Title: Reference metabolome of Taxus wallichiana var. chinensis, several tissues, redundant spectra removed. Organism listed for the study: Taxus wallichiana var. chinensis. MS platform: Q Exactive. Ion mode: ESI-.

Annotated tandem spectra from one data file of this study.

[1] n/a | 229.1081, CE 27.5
peak_list = {69.0344: 3, 99.0816: (5, "C6H11O- loss of C5H6O4"), 155.1079: (18, "C9H15O2- loss of C2H2O3"), 167.1078: (100, "C10H15O2- loss of CH2O3"), 185.1183: (8, "C10H17O3- loss of CO2"), 211.0974: 3, 229.1068: (6, "C11H17O5- (precursor)")}
Which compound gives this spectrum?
Likely formula C11H18O5 ([M-H]-, ion C11H17O5-).

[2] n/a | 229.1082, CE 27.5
peak_list = {99.0089: 2, 155.1079: (9, "C9H15O2- loss of C2H2O3"), 167.1078: (100, "C10H15O2- loss of CH2O3"), 185.1184: 4, 229.1084: (5, "C11H17O5- (precursor)")}
Best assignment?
Likely formula C11H18O5 ([M-H]-, ion C11H17O5-).

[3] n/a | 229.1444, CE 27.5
peak_list = {183.1390: (8, "C11H19O2- loss of CH2O2"), 185.1183: (42, "C10H17O3- loss of C2H4O"), 193.1230: 2, 211.1340: (100, "C12H19O3- loss of H2O")}
What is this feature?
Composition C12H21O4-; not identified further.

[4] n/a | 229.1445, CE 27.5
peak_list = {183.1390: (10, "C11H19O2- loss of CH2O2"), 185.1183: (44, "C10H17O3- loss of C2H4O"), 193.1232: 3, 211.1340: (100, "C12H19O3- loss of H2O")}
What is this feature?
Composition C12H21O4-; not identified further.

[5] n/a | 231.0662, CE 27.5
peak_list = {143.0502: 3, 172.0530: (83, "C11H8O2-•"), 187.0765: (95, "C12H11O2- loss of CO2"), 216.0424: 3, 231.0663: (100, "C13H11O4- (precursor)")}
Annotation?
Likely formula C13H12O4 ([M-H]-, ion C13H11O4-).
Structure candidates for C13H12O4 [M-H]-, most likely first: 2-hydroxy-7-methoxy-5-methyl-1-naphthoic acid, COc1cc(C)c2ccc(O)c(C(=O)O)c2c1: 28%; Zoumbericin B, COc1cc(Cc2cccc(O)c2)oc(=O)c1: 3%; COc1cc(C)c2cccc(C(=O)O)c2c1O (in silico): 3%; COc1cc(C(=O)O)c2cccc(C)c2c1O (in silico): 3%; none of these: 63%

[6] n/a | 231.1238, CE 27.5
peak_list = {59.0138: (24, "C2H3O2- loss of C9H16O3"), 151.1126: 3, 169.1234: (31, "C10H17O2- loss of CH2O3"), 171.1027: (100, "C9H15O3- loss of C2H4O2"), 213.1135: (9, "C11H17O4- loss of H2O"), 231.1237: (45, "C11H19O5- (precursor)")}
Identity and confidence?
Composition C11H19O5-; not identified further. Class: Hydroxy acids and derivatives.

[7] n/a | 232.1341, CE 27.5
peak_list = {99.0816: (40, "C6H11O- loss of C8H7NO"), 102.0349: 3, 104.0507: (7, "C7H6N- loss of C7H12O2"), 118.0298: 3, 132.0455: (10, "C8H6NO- loss of C6H12O"), 134.0612: (100, "C8H8NO- loss of C6H10O"), 201.9043: 2, 204.1391: (21, "C13H18NO- loss of CO"), 232.1345: (51, "C14H18NO2- (precursor)")}
What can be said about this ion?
Likely formula C14H19NO2 ([M-H]-, ion C14H18NO2-).

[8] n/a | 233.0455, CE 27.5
peak_list = {59.0139: 2, 93.0345: (6, "C6H5O- loss of C6H4O4"), 112.9880: (7, "C4HO4- loss of C8H8O"), 117.0347: (11, "C8H5O- loss of C4H4O4"), 118.0424: 2, 119.0502: (93, "C8H7O- loss of C4H2O4"), 130.0425: 7, 131.0501: (21, "C9H7O- loss of C3H2O4"), 133.0660: (5, "C9H9O- loss of C3O4"), 143.0502: (5, "C10H7O- loss of C2H2O4"), 145.0296: (12, "C9H5O2- loss of C3H4O3"), 147.0456: (8, "C9H7O2- loss of C3H2O3"), 158.0375: 5, 159.0452: (22, "C10H7O2- loss of C2H2O3"), 187.0405: (17, "C11H7O3- loss of CH2O2"), 205.0502: (5, "C11H9O4- loss of CO"), 215.0352: (47, "C12H7O4- loss of H2O"), 233.0455: (100, "C12H9O5- (precursor)")}
Annotation?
Composition C12H9O5-; not identified further.

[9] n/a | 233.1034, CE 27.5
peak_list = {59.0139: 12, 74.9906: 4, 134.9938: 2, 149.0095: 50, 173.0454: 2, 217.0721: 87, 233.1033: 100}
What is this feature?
Not annotated.

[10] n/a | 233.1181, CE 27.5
peak_list = {59.0138: 2, 147.1183: 4, 173.0970: (23, "C12H13O- loss of C2H4O2"), 174.1049: (24, "C12H14O-•"), 187.1124: (9, "C13H15O- loss of CH2O2"), 189.1286: (100, "C13H17O- loss of CO2"), 233.1182: (29, "C14H17O3- (precursor)")}
Best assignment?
Composition C14H17O3-; not identified further.

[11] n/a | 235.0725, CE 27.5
peak_list = {59.0137: (6, "C2H3O2- loss of C9H8N2O2"), 71.0138: 2, 94.0298: (100, "C5H4NO- loss of C6H7NO3"), 101.0243: (5, "C4H5O3- loss of C7H6N2O"), 117.0557: 6, 145.0873: 2, 147.0663: 4, 148.0769: (12, "C9H10NO- loss of C2HNO3"), 173.0715: 2, 174.0557: (8, "C10H8NO2- loss of CH3NO2"), 175.0648: 4, 189.0672: (14, "C10H9N2O2- loss of CH2O2"), 191.0827: (52, "C10H11N2O2- loss of CO2"), 235.0724: (76, "C11H11N2O4- (precursor)")}
What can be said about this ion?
Composition C11H11N2O4-; not identified further.

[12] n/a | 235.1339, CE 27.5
peak_list = {59.0139: (10, "C2H3O2- loss of C12H16O"), 95.0502: (3, "C6H7O- loss of C8H12O2"), 163.1131: (5, "C11H15O- loss of C3H4O2"), 191.1444: (4, "C13H19O- loss of CO2"), 203.0807: 1, 217.1239: (1, "C14H17O2- loss of H2O"), 235.1339: (100, "C14H19O3- (precursor)")}
Best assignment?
Composition C14H19O3-; not identified further.
